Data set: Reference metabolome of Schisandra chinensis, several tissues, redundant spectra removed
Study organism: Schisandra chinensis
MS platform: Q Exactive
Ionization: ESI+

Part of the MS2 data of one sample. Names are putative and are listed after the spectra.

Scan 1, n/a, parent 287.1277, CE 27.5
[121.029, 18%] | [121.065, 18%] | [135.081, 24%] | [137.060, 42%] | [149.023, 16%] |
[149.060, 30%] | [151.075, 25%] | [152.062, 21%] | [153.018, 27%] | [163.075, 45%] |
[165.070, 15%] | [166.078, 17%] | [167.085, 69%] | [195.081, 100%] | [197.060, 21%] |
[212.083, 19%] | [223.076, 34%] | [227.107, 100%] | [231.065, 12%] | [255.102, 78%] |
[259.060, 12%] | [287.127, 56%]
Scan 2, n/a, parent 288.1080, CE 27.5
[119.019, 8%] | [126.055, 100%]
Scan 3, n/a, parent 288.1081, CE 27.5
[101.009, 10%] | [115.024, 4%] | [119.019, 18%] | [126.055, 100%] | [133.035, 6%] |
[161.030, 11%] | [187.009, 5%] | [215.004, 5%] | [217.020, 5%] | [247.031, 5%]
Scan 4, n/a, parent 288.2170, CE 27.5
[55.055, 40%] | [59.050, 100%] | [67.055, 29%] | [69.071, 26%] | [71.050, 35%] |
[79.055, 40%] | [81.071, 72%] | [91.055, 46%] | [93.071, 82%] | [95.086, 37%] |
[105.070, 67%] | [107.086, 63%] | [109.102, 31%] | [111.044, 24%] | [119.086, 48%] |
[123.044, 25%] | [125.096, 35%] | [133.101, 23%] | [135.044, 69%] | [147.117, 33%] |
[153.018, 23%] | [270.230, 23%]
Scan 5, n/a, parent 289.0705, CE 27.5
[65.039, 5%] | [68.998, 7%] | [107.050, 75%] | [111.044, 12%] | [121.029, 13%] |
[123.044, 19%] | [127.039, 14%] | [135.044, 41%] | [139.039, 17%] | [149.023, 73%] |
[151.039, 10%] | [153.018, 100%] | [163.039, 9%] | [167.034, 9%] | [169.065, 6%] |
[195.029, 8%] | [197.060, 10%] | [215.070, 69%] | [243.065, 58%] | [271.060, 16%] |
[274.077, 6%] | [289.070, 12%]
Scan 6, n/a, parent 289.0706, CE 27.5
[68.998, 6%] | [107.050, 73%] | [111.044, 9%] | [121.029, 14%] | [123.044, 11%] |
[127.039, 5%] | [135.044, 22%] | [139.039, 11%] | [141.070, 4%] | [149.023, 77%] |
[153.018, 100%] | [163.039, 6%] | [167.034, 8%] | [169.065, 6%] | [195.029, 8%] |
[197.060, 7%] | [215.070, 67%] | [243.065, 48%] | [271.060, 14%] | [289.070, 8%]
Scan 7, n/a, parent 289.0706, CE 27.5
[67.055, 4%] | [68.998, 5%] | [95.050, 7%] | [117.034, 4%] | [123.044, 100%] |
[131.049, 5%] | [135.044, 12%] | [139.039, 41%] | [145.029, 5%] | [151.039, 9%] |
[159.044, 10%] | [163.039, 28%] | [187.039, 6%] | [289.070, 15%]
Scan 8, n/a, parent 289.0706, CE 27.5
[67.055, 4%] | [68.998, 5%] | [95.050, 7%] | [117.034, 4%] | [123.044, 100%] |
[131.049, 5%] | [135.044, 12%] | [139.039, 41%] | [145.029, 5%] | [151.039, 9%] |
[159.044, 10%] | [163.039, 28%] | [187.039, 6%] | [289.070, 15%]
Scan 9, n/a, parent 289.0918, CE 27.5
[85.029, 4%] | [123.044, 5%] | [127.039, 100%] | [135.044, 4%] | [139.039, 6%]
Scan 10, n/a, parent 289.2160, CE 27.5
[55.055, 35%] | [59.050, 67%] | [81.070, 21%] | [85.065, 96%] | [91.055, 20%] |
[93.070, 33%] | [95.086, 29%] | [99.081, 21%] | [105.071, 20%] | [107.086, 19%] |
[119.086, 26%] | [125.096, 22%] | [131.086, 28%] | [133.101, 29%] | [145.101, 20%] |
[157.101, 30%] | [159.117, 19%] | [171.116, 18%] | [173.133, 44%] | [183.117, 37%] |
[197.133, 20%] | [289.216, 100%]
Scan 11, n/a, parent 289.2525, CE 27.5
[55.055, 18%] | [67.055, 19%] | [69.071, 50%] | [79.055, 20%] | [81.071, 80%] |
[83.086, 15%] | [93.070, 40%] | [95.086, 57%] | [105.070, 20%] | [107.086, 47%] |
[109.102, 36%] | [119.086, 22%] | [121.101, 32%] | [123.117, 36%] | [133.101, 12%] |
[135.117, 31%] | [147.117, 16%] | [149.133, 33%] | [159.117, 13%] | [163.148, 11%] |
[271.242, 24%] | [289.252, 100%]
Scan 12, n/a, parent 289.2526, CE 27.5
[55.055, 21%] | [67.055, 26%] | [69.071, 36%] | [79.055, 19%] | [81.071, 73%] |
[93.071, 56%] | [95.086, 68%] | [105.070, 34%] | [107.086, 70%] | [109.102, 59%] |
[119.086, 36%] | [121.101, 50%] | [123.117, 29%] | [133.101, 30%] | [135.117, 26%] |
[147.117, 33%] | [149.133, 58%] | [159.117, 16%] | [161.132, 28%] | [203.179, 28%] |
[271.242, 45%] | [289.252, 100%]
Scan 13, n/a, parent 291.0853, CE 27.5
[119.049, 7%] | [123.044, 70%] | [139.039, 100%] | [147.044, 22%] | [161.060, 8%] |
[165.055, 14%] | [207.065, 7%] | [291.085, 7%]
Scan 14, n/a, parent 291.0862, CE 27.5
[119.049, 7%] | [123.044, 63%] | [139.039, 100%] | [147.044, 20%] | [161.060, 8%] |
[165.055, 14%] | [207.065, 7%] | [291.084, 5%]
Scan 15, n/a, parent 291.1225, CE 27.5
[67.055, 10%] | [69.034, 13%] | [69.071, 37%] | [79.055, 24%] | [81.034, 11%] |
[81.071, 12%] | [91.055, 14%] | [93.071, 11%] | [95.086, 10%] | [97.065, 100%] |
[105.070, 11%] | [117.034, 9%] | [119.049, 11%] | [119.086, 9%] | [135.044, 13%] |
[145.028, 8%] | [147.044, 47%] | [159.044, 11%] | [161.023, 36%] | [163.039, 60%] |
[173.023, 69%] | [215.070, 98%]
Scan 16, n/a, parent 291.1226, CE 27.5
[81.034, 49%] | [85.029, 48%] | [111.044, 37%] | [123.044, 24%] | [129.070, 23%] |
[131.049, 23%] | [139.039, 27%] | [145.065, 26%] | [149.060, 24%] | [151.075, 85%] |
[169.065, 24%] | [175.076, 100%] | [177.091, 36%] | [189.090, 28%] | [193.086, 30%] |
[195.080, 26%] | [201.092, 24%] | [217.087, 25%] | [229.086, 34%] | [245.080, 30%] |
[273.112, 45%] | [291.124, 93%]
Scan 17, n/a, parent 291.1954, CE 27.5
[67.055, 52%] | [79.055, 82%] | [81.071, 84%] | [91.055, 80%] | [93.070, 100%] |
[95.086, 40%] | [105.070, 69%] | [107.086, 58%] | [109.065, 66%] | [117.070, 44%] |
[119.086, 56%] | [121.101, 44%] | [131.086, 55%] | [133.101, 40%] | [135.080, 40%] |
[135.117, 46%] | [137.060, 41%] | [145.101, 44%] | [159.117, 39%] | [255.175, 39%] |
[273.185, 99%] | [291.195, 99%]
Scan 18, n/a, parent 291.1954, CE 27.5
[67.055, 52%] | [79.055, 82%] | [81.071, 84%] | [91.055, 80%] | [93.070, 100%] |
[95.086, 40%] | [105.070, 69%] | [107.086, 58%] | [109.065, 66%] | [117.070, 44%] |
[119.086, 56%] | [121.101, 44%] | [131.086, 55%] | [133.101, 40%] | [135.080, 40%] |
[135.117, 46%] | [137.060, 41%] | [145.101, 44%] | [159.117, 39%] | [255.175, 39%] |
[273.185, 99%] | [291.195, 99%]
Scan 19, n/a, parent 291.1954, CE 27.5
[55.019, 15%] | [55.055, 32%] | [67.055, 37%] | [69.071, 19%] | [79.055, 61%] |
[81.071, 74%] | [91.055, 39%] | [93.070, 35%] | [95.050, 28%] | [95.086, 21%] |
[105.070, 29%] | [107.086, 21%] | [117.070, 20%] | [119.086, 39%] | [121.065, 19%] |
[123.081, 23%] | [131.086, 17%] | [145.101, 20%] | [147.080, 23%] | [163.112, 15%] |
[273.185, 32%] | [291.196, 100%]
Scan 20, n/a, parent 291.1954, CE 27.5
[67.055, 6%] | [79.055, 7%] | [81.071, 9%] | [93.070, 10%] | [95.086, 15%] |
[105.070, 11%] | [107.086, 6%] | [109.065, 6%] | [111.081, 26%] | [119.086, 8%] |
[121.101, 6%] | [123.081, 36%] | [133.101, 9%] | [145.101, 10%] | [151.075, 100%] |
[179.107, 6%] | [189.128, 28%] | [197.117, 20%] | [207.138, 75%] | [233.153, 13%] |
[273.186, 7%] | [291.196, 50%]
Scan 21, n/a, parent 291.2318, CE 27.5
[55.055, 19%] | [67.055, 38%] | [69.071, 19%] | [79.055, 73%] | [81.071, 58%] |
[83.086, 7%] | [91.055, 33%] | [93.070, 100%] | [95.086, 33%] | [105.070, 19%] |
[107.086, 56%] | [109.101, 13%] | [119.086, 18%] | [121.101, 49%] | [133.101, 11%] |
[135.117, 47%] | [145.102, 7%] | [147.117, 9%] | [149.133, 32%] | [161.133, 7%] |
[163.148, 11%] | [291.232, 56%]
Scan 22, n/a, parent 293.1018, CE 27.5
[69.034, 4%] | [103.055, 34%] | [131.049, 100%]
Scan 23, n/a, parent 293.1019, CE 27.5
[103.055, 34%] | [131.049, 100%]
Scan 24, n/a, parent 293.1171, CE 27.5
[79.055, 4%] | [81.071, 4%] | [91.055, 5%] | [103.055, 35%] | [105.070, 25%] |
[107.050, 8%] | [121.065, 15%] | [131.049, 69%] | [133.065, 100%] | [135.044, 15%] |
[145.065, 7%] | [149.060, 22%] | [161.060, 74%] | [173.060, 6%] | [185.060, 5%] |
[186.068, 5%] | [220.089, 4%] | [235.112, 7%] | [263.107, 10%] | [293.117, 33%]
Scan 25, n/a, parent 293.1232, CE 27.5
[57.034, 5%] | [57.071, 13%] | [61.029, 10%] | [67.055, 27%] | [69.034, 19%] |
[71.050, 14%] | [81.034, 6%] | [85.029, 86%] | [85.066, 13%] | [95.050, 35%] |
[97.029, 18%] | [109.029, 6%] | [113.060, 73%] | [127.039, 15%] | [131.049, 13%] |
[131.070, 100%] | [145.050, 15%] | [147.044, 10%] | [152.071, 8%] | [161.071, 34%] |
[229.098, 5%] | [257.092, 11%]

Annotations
1 (287.1277): Peaks explained: 227.107 C15H15O2+, 195.081 C14H11O+. Composition C17H19O4+; not identified further.
2 (288.1080): Ion C12H18NO7+, likely [M+H]+ of C12H17NO7; structure open.
3 (288.1081): Ion C12H18NO7+, likely [M+H]+ of C12H17NO7; structure open.
4 (288.2170): Main product ions: 135.044 C8H7O2+, 107.086 C8H11+, 105.070 C8H9+, 93.071 C7H9+, 81.071 C6H9+, 59.050 C3H7O+. Ion C15H30NO4+, likely [M+NH4]+ of C15H26O4; structure open.
5 (289.0705): [M+H]+ of Dihydrokaempferol (C15H12O6); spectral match. O=C1c2c(O)cc(O)cc2OC(c2ccc(O)cc2)C1O. Compound class: Phenylpropanoids and polyketides / Flavonoids.
6 (289.0706): Fragment formulas: 153.018 C7H5O4+, 149.023 C8H5O3+. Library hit: Dihydrokaempferol; C15H12O6; [M+H]+; c1cc(C2Oc3cc(O)cc(O)c3C(=O)C2O)ccc1O. Compound class: Phenylpropanoids and polyketides > Flavonoids.
7 (289.0706): Level 3: related to the [M+H]+ ion of 3`,4,4`,5,7-Pentahydroxyflavan, Oc1cc(O)c2c(c1)OC(c1ccc(O)c(O)c1)CC2O, with -H2 (-2.0157 Da). (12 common, 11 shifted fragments) That gives C15H12O6 ([M+H]+). Reads as two fewer hydrogens (one more ring or double bond). Treat the relationship as a lead only.
8 (289.0706): Fragments: 139.039 C7H7O3+, 123.044 C7H7O2+. Level 3: related to the [M+H]+ ion of 3`,4,4`,5,7-Pentahydroxyflavan, Oc1cc(O)c2c(c1)OC(c1ccc(O)c(O)c1)CC2O, with -H2 (-2.0157 Da). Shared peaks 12, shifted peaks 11. Ion C15H13O6+, neutral C15H12O6. Most simply two fewer hydrogens (one more ring or double bond), position undetermined. The formula is firmer than the structure.
9 (289.0918): Assigned ions: 139.039 C7H7O3+, 127.039 C6H7O3+. Composition C12H17O8+; not identified further. Likely class: Organooxygen compounds.
10 (289.2160): Composition C19H29O2+; not identified further.
11 (289.2525): Composition C20H33O+; not identified further.
12 (289.2526): Fragments: 149.133 C11H17+, 109.102 C8H13+, 107.086 C8H11+, 95.086 C7H11+, 93.071 C7H9+, 81.071 C6H9+. Composition C20H33O+; not identified further.
13 (291.0853): Neutral formula C15H14O6 ([M+H]+); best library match epicatechin, SMILES Oc1cc(O)c2c(c1)OC(c1ccc(O)c(O)c1)C(O)C2. Could also be 3`,4,4`,5,7-Pentahydroxyflavan (Oc1cc(O)c2c(c1)OC(c1ccc(O)c(O)c1)CC2O). Class: Flavonoids.
14 (291.0862): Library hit: epicatechin; C15H14O6; [M+H]+; Oc1cc(O)c2c(c1)OC(c1ccc(O)c(O)c1)C(O)C2. Ambiguous: 3`,4,4`,5,7-Pentahydroxyflavan (Oc1cc(O)c2c(c1)OC(c1ccc(O)c(O)c1)CC2O) fits too. Belongs to Flavonoids.
15 (291.1225): Peaks explained: 215.070 C13H11O3+, 97.065 C6H9O+. Composition C16H19O5+; not identified further.
16 (291.1226): Composition C16H19O5+; not identified further.
17 (291.1954): Fragment formulas: 273.185 C18H25O2+, 105.070 C8H9+, 93.070 C7H9+, 91.055 C7H7+, 81.071 C6H9+, 79.055 C6H7+. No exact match. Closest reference: FA 18:4;O ([M+H-H2O]+ 275.2006), shifted by +15.9949 (+O). (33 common, 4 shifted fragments) That gives C18H27O3+. Suggests an extra oxygen (hydroxylated or oxidized form). Treat the relationship as a lead only.
18 (291.1954): Peaks explained: 273.185 C18H25O2+, 105.070 C8H9+, 93.070 C7H9+, 91.055 C7H7+, 81.071 C6H9+, 79.055 C6H7+. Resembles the [M+H-H2O]+ spectrum of FA 18:4;O (m/z 275.2006); the precursor differs by +O. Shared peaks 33, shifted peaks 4. That gives C18H27O3+. Probably an extra oxygen (hydroxylated or oxidized form); the site is not known. The formula is firmer than the structure.
19 (291.1954): Peaks explained: 81.071 C6H9+, 79.055 C6H7+. Composition C18H27O3+; not identified further.
20 (291.1954): Main product ions: 207.138 C13H19O2+, 151.075 C9H11O2+, 123.081 C8H11O+. Composition C18H27O3+; not identified further.
21 (291.2318): Fragment formulas: 93.070 C7H9+, 81.071 C6H9+, 79.055 C6H7+. Composition C19H31O2+; not identified further. Likely class: Fatty Acyls.
22 (293.1018): Main product ions: 131.049 C9H7O+, 103.055 C8H7+, 69.034 C4H5O+. Composition C15H17O6+; not identified further. Likely class: Cinnamic acids and derivatives.
23 (293.1019): Assigned ions: 131.049 C9H7O+, 103.055 C8H7+. Composition C15H17O6+; not identified further. Likely class: Cinnamic acids and derivatives.
24 (293.1171): Fragments: 161.060 C10H9O2+, 133.065 C9H9O+. Composition C19H17O3+; not identified further.
25 (293.1232): Peaks explained: 131.070 C6H11O3+, 85.029 C4H5O2+. Ion C12H21O8+, likely [M+H]+ of C12H20O8; structure open.
Structure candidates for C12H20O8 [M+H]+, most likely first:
CC1(C)COC(=O)C1OC1OC(CO)C(O)C(O)C1O 0.20
something else 0.80
